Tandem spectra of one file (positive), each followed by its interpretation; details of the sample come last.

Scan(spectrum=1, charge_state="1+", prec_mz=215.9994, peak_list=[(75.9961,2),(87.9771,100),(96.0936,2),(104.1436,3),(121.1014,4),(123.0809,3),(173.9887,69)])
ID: No confident match or formula. Eluted at 13.0 min.

Scan(spectrum=2, charge_state="1+", prec_mz=866.7239, peak_list=[(79.0547,22,"C6H7+"),(81.0701,53,"C6H9+"),(83.0857,22,"C6H11+"),(91.0543,23,"C7H7+"),(93.0700,34,"C7H9+"),(95.0855,40,"C7H11+"),(97.1013,20,"C7H13+"),(105.0698,16,"C8H9+"),(107.0856,29,"C8H11+"),(109.1016,20,"C8H13+"),(119.0853,20,"C9H11+"),(121.1013,31,"C9H13+"),(123.1169,11,"C9H15+"),(129.0698,12,"C10H9+"),(131.0857,20,"C10H11+"),(133.1015,13,"C10H13+"),(135.1170,27,"C10H15+"),(137.1325,10,"C10H17+"),(145.1019,18,"C11H13+"),(159.1172,11,"C12H15+"),(173.1327,11,"C13H17+"),(201.1636,21,"C15H21+"),(237.2217,11,"C16H29O+"),(267.2106,12,"C20H27+"),(285.2206,9,"C20H29O+"),(311.2580,34,"C19H35O3+"),(547.4720,100,"C35H63O4+"),(595.4714,38,"C39H63O4+")])
ID: Lipid: TG 52:7 (C55H92O6, [M+NH4]+). Eluted at 13.0 min.

Scan(spectrum=3, charge_state="1+", prec_mz=170.1540, peak_list=[(111.1169,23,"C8H15+ loss of C2H5NO"),(128.1434,100,"C8H18N+ loss of C2H2O"),(170.1541,85,"C10H20NO+ (precursor)")])
ID: Ion C10H20NO+, likely [M+H]+ of C10H19NO; structure open. Eluted at 13.0 min.
Candidates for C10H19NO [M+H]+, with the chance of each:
- N-oct-7-enylacetamide, C=CCCCCCCNC(C)=O 0.30
- other 0.70

Scan(spectrum=4, charge_state="1+", prec_mz=170.1539, peak_list=[(111.1169,20,"C8H15+ loss of C2H5NO"),(128.1434,100,"C8H18N+ loss of C2H2O"),(170.1540,84,"C10H20NO+ (precursor)")])
ID: Ion C10H20NO+, likely [M+H]+ of C10H19NO; structure open. Eluted at 13.1 min.
Candidates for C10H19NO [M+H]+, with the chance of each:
- N-oct-7-enylacetamide, C=CCCCCCCNC(C)=O 0.30
- other 0.70

Scan(spectrum=5, charge_state="1+", prec_mz=866.7237, peak_list=[(79.0543,20,"C6H7+"),(81.0701,48,"C6H9+"),(83.0857,16,"C6H11+"),(91.0543,19,"C7H7+"),(91.9039,11),(93.0700,24,"C7H9+"),(95.0854,33,"C7H11+"),(97.1013,16,"C7H13+"),(105.0700,17,"C8H9+"),(107.0854,17,"C8H11+"),(109.1014,18,"C8H13+"),(117.0699,12,"C9H9+"),(119.0856,12,"C9H11+"),(121.1011,29,"C9H13+"),(123.1167,9,"C9H15+"),(131.0854,15,"C10H11+"),(133.1007,10,"C10H13+"),(135.1171,29,"C10H15+"),(137.1326,9,"C10H17+"),(145.1013,15,"C11H13+"),(149.1324,10,"C11H17+"),(201.1642,17,"C15H21+"),(237.2216,14,"C16H29O+"),(267.2102,10,"C20H27+"),(285.2210,12,"C20H29O+"),(311.2584,37,"C19H35O3+"),(547.4724,100,"C35H63O4+"),(595.4703,33)])
ID: Level 3: TG 52:7 | C55H92O6 | [M+NH4]+. Only the total of carbons and double bonds is known. Eluted at 13.2 min.

Scan(spectrum=6, charge_state="1+", prec_mz=170.1539, peak_list=[(111.1169,23,"C8H15+ loss of C2H5NO"),(128.1434,100,"C8H18N+ loss of C2H2O"),(170.1540,81,"C10H20NO+ (precursor)")])
ID: Ion C10H20NO+, likely [M+H]+ of C10H19NO; structure open. Eluted at 13.2 min.
Candidates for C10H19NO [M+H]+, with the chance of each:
- N-oct-7-enylacetamide, C=CCCCCCCNC(C)=O 0.30
- other 0.70

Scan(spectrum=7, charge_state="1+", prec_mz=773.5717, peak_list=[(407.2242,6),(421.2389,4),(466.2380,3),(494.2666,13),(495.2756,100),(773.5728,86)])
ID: Not annotated. Eluted at 13.3 min.

Scan(spectrum=8, charge_state="1+", prec_mz=866.7247, peak_list=[(79.0545,23,"C6H7+"),(81.0703,42,"C6H9+"),(83.0856,29,"C6H11+"),(91.0543,27,"C7H7+"),(93.0700,21,"C7H9+"),(95.0856,49,"C7H11+"),(97.1014,22,"C7H13+"),(105.0702,13,"C8H9+"),(107.0855,19,"C8H11+"),(109.1013,21,"C8H13+"),(117.0699,11,"C9H9+"),(119.0854,11,"C9H11+"),(121.1014,26,"C9H13+"),(123.1168,14,"C9H15+"),(131.0853,17,"C10H11+"),(133.1015,14,"C10H13+"),(135.1168,21,"C10H15+"),(145.1014,12,"C11H13+"),(149.1326,12,"C11H17+"),(159.1169,8,"C12H15+"),(171.1174,8,"C13H15+"),(201.1638,20,"C15H21+"),(237.2201,10),(267.2113,14,"C20H27+"),(311.2592,32,"C19H35O3+"),(547.4722,100,"C35H63O4+"),(595.4705,18),(665.1642,8)])
ID: [M+NH4]+ of TG 52:7, C55H92O6 (rule-based lipid annotation). Eluted at 13.3 min.

Scan(spectrum=9, charge_state="1+", prec_mz=170.1539, peak_list=[(111.1169,20,"C8H15+ loss of C2H5NO"),(128.1434,100,"C8H18N+ loss of C2H2O"),(170.1540,84,"C10H20NO+ (precursor)")])
ID: Ion C10H20NO+, likely [M+H]+ of C10H19NO; structure open. Eluted at 13.3 min.

Scan(spectrum=10, charge_state="1+", prec_mz=871.6800, peak_list=[(81.0701,5,"C6H9+"),(95.0856,10,"C7H11+"),(121.1010,6,"C9H13+"),(136.1305,4),(149.1327,6,"C11H17+"),(152.1621,5),(569.4544,10,"C35H62NaO4+"),(617.4538,13,"C39H62NaO4+"),(871.6801,100,"C55H92NaO6+ (precursor)")])
ID: Tentative composition C55H92NaO6+. Eluted at 13.3 min.

Scan(spectrum=11, charge_state="1+", prec_mz=170.1539, peak_list=[(111.1169,21,"C8H15+ loss of C2H5NO"),(128.1434,100,"C8H18N+ loss of C2H2O"),(170.1540,84,"C10H20NO+ (precursor)")])
ID: Ion C10H20NO+, likely [M+H]+ of C10H19NO; structure open. Eluted at 13.4 min.
Candidates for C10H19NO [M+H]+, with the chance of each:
- N-oct-7-enylacetamide, C=CCCCCCCNC(C)=O 0.30
- other 0.70

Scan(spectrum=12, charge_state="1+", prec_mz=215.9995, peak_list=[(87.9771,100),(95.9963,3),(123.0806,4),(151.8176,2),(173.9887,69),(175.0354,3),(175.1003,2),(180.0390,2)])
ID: Unassigned. Eluted at 13.5 min.

Scan(spectrum=13, charge_state="1+", prec_mz=170.1539, peak_list=[(111.1169,21,"C8H15+ loss of C2H5NO"),(128.1434,100,"C8H18N+ loss of C2H2O"),(170.1540,82,"C10H20NO+ (precursor)")])
ID: Ion C10H20NO+, likely [M+H]+ of C10H19NO; structure open. Eluted at 13.5 min.

Scan(spectrum=14, charge_state="1+", prec_mz=170.1539, peak_list=[(111.1169,24,"C8H15+ loss of C2H5NO"),(128.1434,100,"C8H18N+ loss of C2H2O"),(170.1541,82,"C10H20NO+ (precursor)")])
ID: Ion C10H20NO+, likely [M+H]+ of C10H19NO; structure open. Eluted at 13.6 min.
Candidates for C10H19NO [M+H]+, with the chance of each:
- N-oct-7-enylacetamide, C=CCCCCCCNC(C)=O 0.30
- other 0.70

Scan(spectrum=15, charge_state="1+", prec_mz=170.1539, peak_list=[(111.1169,21,"C8H15+ loss of C2H5NO"),(128.1434,100,"C8H18N+ loss of C2H2O"),(170.1540,85,"C10H20NO+ (precursor)")])
ID: Ion C10H20NO+, likely [M+H]+ of C10H19NO; structure open. Eluted at 13.7 min.

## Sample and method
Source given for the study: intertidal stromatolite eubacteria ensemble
Mass spectrometer: Q Exactive
Preparation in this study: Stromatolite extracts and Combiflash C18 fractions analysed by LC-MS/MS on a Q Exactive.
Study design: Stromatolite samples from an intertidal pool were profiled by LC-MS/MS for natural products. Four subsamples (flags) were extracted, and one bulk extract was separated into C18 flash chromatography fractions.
Run details: setting: intertidal pool
Project: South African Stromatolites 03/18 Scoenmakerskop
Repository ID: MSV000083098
